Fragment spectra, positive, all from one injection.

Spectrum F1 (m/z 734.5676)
184.0739 / 0.21 "C5H15NO4P+", 185.0752 / 0.01, 186.0766 / 0.01, 282.2806 / 0.01 "C18H36NO+", 496.3383 / 0.01 "C24H51NO7P+"
536.4934 / 0.01, 554.5135 / 0.07 "C34H68NO4+ (C6H13O4P lost)", 572.5217 / 0.15 "C34H70NO5+ (C6H11O3P lost)", 593.5066 / 0.01 "C37H70O3P+ (C3H11NO5 lost)", 716.5643 / 0.01
734.5648 / 1.00 "C40H81NO8P+ precursor"
-> Level 3: PC 32:0 | C40H80NO8P | [M+H]+. Retention 5.7 min.

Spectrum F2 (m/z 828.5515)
124.9995 / 0.01, 184.0733 / 0.20 "C5H15NO4P+", 551.5028 / 0.10 "C35H67O4+", 811.5288 / 0.01 "C48H76O8P+ (NH3 lost)", 825.9027 / 0.01
828.5503 / 1.00 "C48H79NO8P+ precursor"
-> Lipid: PC 40:9 (C48H78NO8P, [M+H]+). Retention 5.4 min.

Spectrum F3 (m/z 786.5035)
601.5162 / 0.19 "C39H69O4+ (C6H4NO4P lost)", 645.4862 / 1.00, 786.5078 / 0.79 "C45H73NO8P+ precursor"
-> Fragments are those of a phosphatidylethanolamine. Mass fits PE 40:9, C45H72NO8P, as [M+H]+. Only the total of carbons and double bonds is known. Retention 5.5 min.

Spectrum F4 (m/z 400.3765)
60.0481 / 0.02, 88.1132 / 0.13, 127.0749 / 0.01 "C7H11O2+", 144.1374 / 0.04 "C8H18NO+", 254.2854 / 0.01 "C17H36N+ (C7H14O3 lost)"
264.2695 / 0.02, 270.2786 / 0.02 "C17H36NO+ (C7H14O2 lost)", 271.1550 / 0.04, 282.2779 / 0.13 "C18H36NO+ (C6H14O2 lost)", 300.2881 / 0.18 "C18H38NO2+ (C6H12O lost)"
382.3629 / 0.01, 383.2809 / 0.06, 383.3177 / 0.02, 400.3770 / 1.00 "C24H50NO3+ precursor"
-> [M+H]+ of Cer 24:0;O2, C24H49NO3. Retention 4.3 min.

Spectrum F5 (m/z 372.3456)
88.1125 / 0.14 "C5H14N+", 100.1114 / 0.11 "C6H14N+", 109.1049 / 0.14, 111.1199 / 0.11, 301.2935 / 0.13
319.2987 / 0.43 "C22H39O+ (2 H2O + NH3 lost)", 336.3220 / 0.30, 337.3099 / 0.44 "C22H41O2+ (H2O + NH3 lost)", 354.3379 / 0.86 "C22H44NO2+ (H2O lost)", 355.1111 / 0.49
355.1992 / 0.10, 355.2876 / 0.23, 356.2078 / 0.11, 372.3489 / 1.00 "C22H46NO3+ precursor"
-> The ion is C22H46NO3+. Retention 1.3 min.

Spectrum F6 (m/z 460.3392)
88.1095 / 0.03, 100.1131 / 0.07, 109.1096 / 0.03, 139.0781 / 0.07, 149.1315 / 0.07 "C11H17+"
167.1438 / 0.10 "C11H19O+", 195.1388 / 0.78 "C12H19O2+", 331.1780 / 0.24, 387.2538 / 1.00 "C24H35O4+ (C4H11N lost)", 387.2794 / 0.05
443.3179 / 0.48 "C28H43O4+ (NH3 lost)", 460.3408 / 0.85 "C28H46NO4+ precursor"
-> The ion is C28H46NO4+. Retention 3.0 min.

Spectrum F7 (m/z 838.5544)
184.0729 / 0.13 "C5H15NO4P+", 337.2731 / 0.22 "C21H37O3+", 363.2870 / 0.01 "C23H39O3+", 387.2899 / 0.20 "C25H39O3+", 653.5520 / 0.01
655.5024 / 0.02, 672.4261 / 0.01 "C35H63NO9P+ (C11H18O lost)", 779.4718 / 0.01, 803.5184 / 0.02 "C46H76O9P+ (H2O + NH3 lost)", 804.5347 / 0.01
804.5685 / 0.02, 820.5479 / 0.14 "C46H79NO9P+ (H2O lost)", 821.5313 / 0.10 "C46H78O10P+ (NH3 lost)", 838.5535 / 1.00 "C46H81NO10P+ precursor"
-> The ion is C46H81NO10P+. Class: Glycerophospholipids. Retention 4.7 min.

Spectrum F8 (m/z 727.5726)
184.0729 / 0.43 "C5H15NO4P+", 185.0808 / 0.02, 444.2103 / 0.01, 543.4441 / 0.01, 543.4904 / 0.01
544.4131 / 0.02, 544.4441 / 0.04, 586.4805 / 0.02, 668.4387 / 0.11, 709.5564 / 0.02
727.5686 / 1.00 "C41H80N2O6P+ precursor"
-> Level 3: SM 36:3;O2 | C41H79N2O6P | [M+H]+. Retention 5.5 min.

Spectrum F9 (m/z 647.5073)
100.1121 / 0.01, 184.0716 / 0.35, 239.1429 / 0.02 "C17H19O+", 587.3412 / 0.01, 587.4078 / 0.02
605.2385 / 0.03, 647.5117 / 1.00 "C35H72N2O6P+ precursor"
-> Lipid: SM 30:1;O2 (C35H71N2O6P, [M+H]+). Retention 4.4 min.

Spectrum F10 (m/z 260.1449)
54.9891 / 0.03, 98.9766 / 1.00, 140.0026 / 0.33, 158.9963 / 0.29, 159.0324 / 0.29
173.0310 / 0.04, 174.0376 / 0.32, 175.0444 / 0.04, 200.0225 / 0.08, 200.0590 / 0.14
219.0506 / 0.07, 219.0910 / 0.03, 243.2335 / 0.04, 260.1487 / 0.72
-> Unassigned. Retention 0.7 min.

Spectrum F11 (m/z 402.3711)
85.1032 / 0.03, 88.1127 / 0.03, 102.1273 / 0.04, 147.1169 / 0.08 "C11H15+", 149.1367 / 0.04
159.1176 / 0.03, 161.1353 / 0.03, 173.1322 / 0.03, 185.1322 / 0.04, 283.2628 / 0.04
367.3367 / 0.59 "C27H43+ (H2O + NH3 lost)", 385.2259 / 0.03, 385.3465 / 1.00 "C27H45O+ (NH3 lost)", 402.3740 / 0.38 "C27H48NO+ precursor"
-> The ion is C27H48NO+. Class: Steroids and steroid derivatives. Retention 5.0 min.

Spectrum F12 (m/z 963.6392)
341.3042 / 0.11 "C21H41O3+", 421.2696 / 0.02, 464.3134 / 0.12, 482.3226 / 0.62 "C23H49NO7P+", 546.3559 / 0.02
963.6358 / 1.00 "C46H97N2O14P2+ precursor"
-> The ion is C46H97N2O14P2+. Class: Glycerophospholipids. Retention 2.6 min.

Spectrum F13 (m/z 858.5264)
359.2567 / 0.81 "C23H35O3+", 385.2723 / 1.00, 669.4802 / 0.06, 823.4877 / 0.13 "C48H72O9P+ (H2O + NH3 lost)", 840.5557 / 0.03
841.4987 / 0.32 "C48H74O10P+ (NH3 lost)", 858.5244 / 0.64 "C48H77NO10P+ precursor"
-> Ion formula probably C48H77NO10P+. Retention 4.0 min.

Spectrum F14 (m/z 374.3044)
117.0706 / 0.10 "C9H9+", 119.0864 / 0.14 "C9H11+", 121.1007 / 0.10 "C9H13+", 129.0699 / 0.09 "C10H9+", 131.0858 / 0.21 "C10H11+"
133.1020 / 0.10 "C10H13+", 145.1016 / 0.14 "C11H13+", 147.1168 / 0.13 "C11H15+", 159.1163 / 0.12 "C12H15+", 161.1315 / 0.10 "C12H17+"
187.1484 / 0.09 "C14H19+ (C10H21NO2 lost)", 311.2363 / 0.09 "C22H31O+ (C2H9NO lost)", 357.2766 / 0.15 "C24H37O2+ (NH3 lost)", 374.3044 / 1.00 "C24H40NO2+ precursor"
-> Ion formula probably C24H40NO2+. Retention 4.2 min.

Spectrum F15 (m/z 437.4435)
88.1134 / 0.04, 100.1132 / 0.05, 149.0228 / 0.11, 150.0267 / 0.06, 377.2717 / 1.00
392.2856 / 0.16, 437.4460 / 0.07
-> Not annotated. Retention 4.3 min.

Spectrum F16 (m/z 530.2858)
103.0396 / 0.05 "C4H7O3+", 133.1018 / 0.02, 157.0503 / 0.03, 203.1791 / 0.04 "C15H23+", 269.2257 / 0.05 "C20H29+"
330.2796 / 0.03, 389.2677 / 0.89 "C24H37O4+ (C2H8NO4P lost)", 530.2858 / 1.00 "C26H45NO8P+ precursor"
-> The ion is C26H45NO8P+. Class: Glycerophospholipids. Retention 1.3 min.

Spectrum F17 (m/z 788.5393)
184.0721 / 0.09 "C5H15NO4P+", 335.2577 / 0.07 "C21H35O3+", 337.2723 / 1.00 "C21H37O3+", 339.2882 / 0.12 "C21H39O3+", 397.2787 / 0.02
599.5180 / 0.04, 603.5330 / 0.06 "C39H71O4+ (C3H8NO6P lost)", 647.4757 / 0.04, 647.5046 / 0.07, 729.4841 / 0.03
735.4827 / 0.03, 753.5008 / 0.04, 771.5131 / 0.29 "C42H76O10P+ (NH3 lost)", 788.5430 / 0.70 "C42H79NO10P+ precursor"
-> Likely formula C42H75O10P ([M+NH4]+, ion C42H79NO10P+). Class: Glycerophospholipids. Retention 4.7 min.

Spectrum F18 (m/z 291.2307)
57.0721 / 0.02, 85.0662 / 0.02, 161.0951 / 0.03 "C11H13O+ (C8H18O lost)", 179.1065 / 0.47 "C11H15O2+ (C8H16 lost)", 203.1033 / 0.01
232.1787 / 0.02, 235.1697 / 0.15 "C15H23O2+ (C4H8 lost)", 261.1598 / 0.01, 291.2324 / 1.00 "C19H31O2+ precursor"
-> Likely formula C19H30O2 ([M+H]+, ion C19H31O2+). Retention 1.9 min.
Possible structures for C19H30O2 [M+H]+ (probability): 1-(3,5-ditert-butyl-4-hydroxyphenyl)pentan-1-one, CCCCC(=O)c1cc(C(C)(C)C)c(O)c(C(C)(C)C)c1: 0.10; other: 0.90

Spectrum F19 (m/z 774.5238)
184.0726 / 0.42, 575.5018 / 0.04, 589.5167 / 1.00 "C38H69O4+ (C3H8NO6P lost)", 599.4951 / 0.07, 600.4993 / 0.03
601.5111 / 0.15, 633.4791 / 0.75, 757.5297 / 0.02, 772.0859 / 0.02
-> Lipid: PS 35:2 (C41H76NO10P, [M+H]+). Retention 5.5 min.

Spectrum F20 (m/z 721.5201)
184.0724 / 0.03, 185.0751 / 0.01, 538.4567 / 0.19, 548.4880 / 0.01, 662.4492 / 0.21 "C36H66NNaO6P+ (C3H9N lost)"
721.5218 / 1.00 "C39H75N2NaO6P+ precursor"
-> Likely formula C39H75N2O6P ([M+Na]+, ion C39H75N2NaO6P+). Class: Sphingolipids. Retention 4.9 min.

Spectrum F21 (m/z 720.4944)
184.0727 / 0.04 "C5H15NO4P+", 238.2533 / 0.02 "C16H32N+", 336.2293 / 0.10 "C16H35NO4P+", 357.2406 / 0.02, 361.2615 / 0.01
385.2731 / 0.35, 410.2576 / 0.02, 508.2833 / 0.03 "C27H43NO6P+", 579.4722 / 0.07, 579.4934 / 0.02
579.5300 / 0.01, 702.4609 / 0.02, 718.1802 / 0.02, 720.4954 / 1.00 "C41H71NO7P+ precursor"
-> The ion is C41H71NO7P+. Class: Glycerophospholipids. Retention 5.9 min.

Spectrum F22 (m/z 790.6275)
184.0732 / 0.22 "C5H15NO4P+", 337.2737 / 0.04 "C21H37O3+", 339.2888 / 0.03 "C21H39O3+", 496.3398 / 0.05 "C24H51NO7P+", 599.5047 / 0.02
601.5161 / 0.05, 605.5480 / 0.02 "C39H73O4+ (C5H16NO4P lost)", 647.4999 / 0.09 "C36H72O7P+ (C8H17NO lost)", 649.5182 / 0.04 "C36H74O7P+ (C8H15NO lost)", 703.5607 / 0.03 "C40H80O7P+ (C4H9NO lost)"
732.5466 / 0.02, 772.6116 / 0.02, 773.5237 / 0.03, 790.6271 / 1.00 "C44H89NO8P+ precursor"
-> Fragments are those of a phosphatidylcholine. Mass fits PC 36:0, C44H88NO8P, as [M+H]+. Retention 5.2 min.

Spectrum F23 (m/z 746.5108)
184.0738 / 0.08 "C5H15NO4P+", 185.0758 / 0.01, 362.2440 / 0.26 "C18H37NO4P+", 385.2806 / 0.16, 409.3416 / 0.03 "C22H50O4P+"
478.3293 / 0.01, 573.4979 / 0.02, 605.4891 / 0.02, 605.5435 / 0.02, 643.4325 / 0.01
702.5609 / 0.02, 726.8353 / 0.01, 744.1729 / 0.01, 746.5164 / 1.00 "C43H73NO7P+ precursor"
-> The ion is C43H73NO7P+. Class: Glycerophospholipids. Retention 5.3 min.

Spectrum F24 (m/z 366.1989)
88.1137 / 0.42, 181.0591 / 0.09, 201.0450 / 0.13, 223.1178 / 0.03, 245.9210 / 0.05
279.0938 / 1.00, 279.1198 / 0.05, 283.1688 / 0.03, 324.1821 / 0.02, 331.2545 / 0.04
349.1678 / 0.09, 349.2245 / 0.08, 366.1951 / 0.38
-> Unassigned. Retention 3.6 min.

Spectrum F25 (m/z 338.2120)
91.0554 / 0.04, 105.0699 / 0.07 "C8H9+", 119.0860 / 0.23 "C9H11+", 139.0756 / 0.03, 201.0863 / 0.02
203.1049 / 0.04, 225.1292 / 0.02, 233.1293 / 0.02, 243.1382 / 0.04 "C16H19O2+ (C6H9N lost)", 275.1820 / 0.03
296.1977 / 0.02, 321.1834 / 1.00 "C22H25O2+ (NH3 lost)", 338.2123 / 0.17 "C22H28NO2+ precursor"
-> The ion is C22H28NO2+. Retention 1.0 min.

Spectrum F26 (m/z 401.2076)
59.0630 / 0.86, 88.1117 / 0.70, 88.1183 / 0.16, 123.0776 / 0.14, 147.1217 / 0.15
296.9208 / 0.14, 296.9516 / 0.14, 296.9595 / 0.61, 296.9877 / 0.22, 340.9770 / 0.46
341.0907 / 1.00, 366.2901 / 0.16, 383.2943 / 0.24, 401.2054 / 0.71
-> No confident match or formula. Retention 1.0 min.

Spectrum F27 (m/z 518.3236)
86.0975 / 0.01, 104.1056 / 0.04, 125.0037 / 0.02, 143.1596 / 0.01, 184.0719 / 0.23 "C9H12O4+•"
431.3050 / 0.01, 458.2358 / 0.01, 500.3138 / 0.12 "C26H47NO6P+ (H2O lost)", 501.3257 / 0.01, 518.3215 / 1.00 "C26H49NO7P+ precursor"
-> Lipid: LPC 18:3 (C26H48NO7P, [M+H]+). Retention 1.1 min.

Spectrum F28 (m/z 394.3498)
71.0866 / 0.02, 89.0604 / 0.03, 133.0862 / 0.04, 195.1222 / 0.17 "C8H19O5+ (C13H29N lost)", 293.1804 / 0.02
334.1719 / 0.03, 377.2706 / 0.04, 377.3263 / 1.00 "C21H45O5+ (NH3 lost)", 394.3527 / 0.31 "C21H48NO5+ precursor"
-> Likely formula C21H44O5 ([M+NH4]+, ion C21H48NO5+). Class: Organooxygen compounds. Retention 1.7 min.
Possible structures for C21H44O5 [M+NH4]+ (probability): 2-[2-[2-(2-tridecoxyethoxy)ethoxy]ethoxy]ethanol, CCCCCCCCCCCCCOCCOCCOCCOCCO: 0.17; 2-[2-[2-[2-(11-methyldodecoxy)ethoxy]ethoxy]ethoxy]ethanol, CC(C)CCCCCCCCCCOCCOCCOCCOCCO: 0.03; other: 0.80

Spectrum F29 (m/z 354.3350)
69.0718 / 0.05, 81.0700 / 0.07 "C6H9+", 83.0873 / 0.07, 95.0852 / 0.06 "C7H11+", 97.1029 / 0.07
135.1157 / 0.06, 175.1483 / 0.06 "C13H19+ (C9H25NO2 lost)", 212.2012 / 0.10 "C13H26NO+ (C9H18O lost)", 228.1965 / 0.09 "C13H26NO2+ (C9H18 lost)", 301.2892 / 0.16 "C22H37+ (2 H2O + NH3 lost)"
319.2976 / 0.42 "C22H39O+ (H2O + NH3 lost)", 336.3260 / 0.62 "C22H42NO+ (H2O lost)", 337.3079 / 0.16 "C22H41O2+ (NH3 lost)", 354.3373 / 1.00 "C22H44NO2+ precursor"
-> The ion is C22H44NO2+. Retention 2.7 min.

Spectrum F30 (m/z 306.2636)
55.0563 / 0.08, 73.0656 / 0.52 "C4H9O+", 88.1113 / 0.07, 111.0843 / 0.03, 145.1216 / 0.56 "C8H17O2+ (C8H19NO2 lost)"
163.0486 / 0.04, 185.9969 / 0.12, 217.1807 / 0.14 "C12H25O3+ (C4H11NO lost)", 288.1297 / 0.03, 288.2340 / 0.04
289.2157 / 0.03, 289.2370 / 0.64 "C16H33O4+ (NH3 lost)", 289.2649 / 0.04, 306.2643 / 1.00 "C16H36NO4+ precursor"
-> The ion is C16H36NO4+. Class: Organooxygen compounds. Retention 0.8 min.

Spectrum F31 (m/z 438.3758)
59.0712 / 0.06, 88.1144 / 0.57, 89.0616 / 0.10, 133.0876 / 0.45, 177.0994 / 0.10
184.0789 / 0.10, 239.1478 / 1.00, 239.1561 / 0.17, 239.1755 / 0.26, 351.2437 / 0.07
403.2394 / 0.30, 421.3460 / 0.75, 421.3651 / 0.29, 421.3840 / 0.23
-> No annotation. Retention 3.0 min.

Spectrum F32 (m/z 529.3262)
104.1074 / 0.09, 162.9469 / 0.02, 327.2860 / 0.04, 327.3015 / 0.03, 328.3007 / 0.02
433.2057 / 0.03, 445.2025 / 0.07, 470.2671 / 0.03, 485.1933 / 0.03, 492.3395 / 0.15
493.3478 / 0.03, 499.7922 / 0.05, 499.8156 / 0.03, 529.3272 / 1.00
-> No confident match or formula. Retention 2.0 min.

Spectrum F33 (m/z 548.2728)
120.9664 / 0.02, 164.0070 / 0.04 "C6H5NaO4+•", 184.0715 / 0.02, 186.0784 / 0.01, 385.2688 / 0.05
407.2441 / 0.03, 407.2601 / 0.04 "C23H38NO3P+•", 487.2231 / 0.06 "C25H37NaO6P+ (C2H7NO lost)", 503.2914 / 0.01, 505.2317 / 0.35 "C25H39NaO7P+ (C2H5N lost)"
531.1856 / 0.02, 546.5334 / 0.02, 548.2729 / 1.00 "C27H44NNaO7P+ precursor"
-> The ion is C27H44NNaO7P+. Class: Glycerophospholipids. Retention 1.2 min.

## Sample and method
Organism: Mus musculus
Study design: Lipidomics of plasma, kidney, sciatic nerve and retina from control (db/m) and diabetic (db/db) mice. The study compares diabetic with control animals within each tissue to look at microvascular complications.
This injection: enos background: +/+; material: kidney; genotype: db/db; health: diabetic
Data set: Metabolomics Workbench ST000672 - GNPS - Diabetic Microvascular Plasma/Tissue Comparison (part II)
Tags: Metabolomics Workbench, ST000672, MS analysis
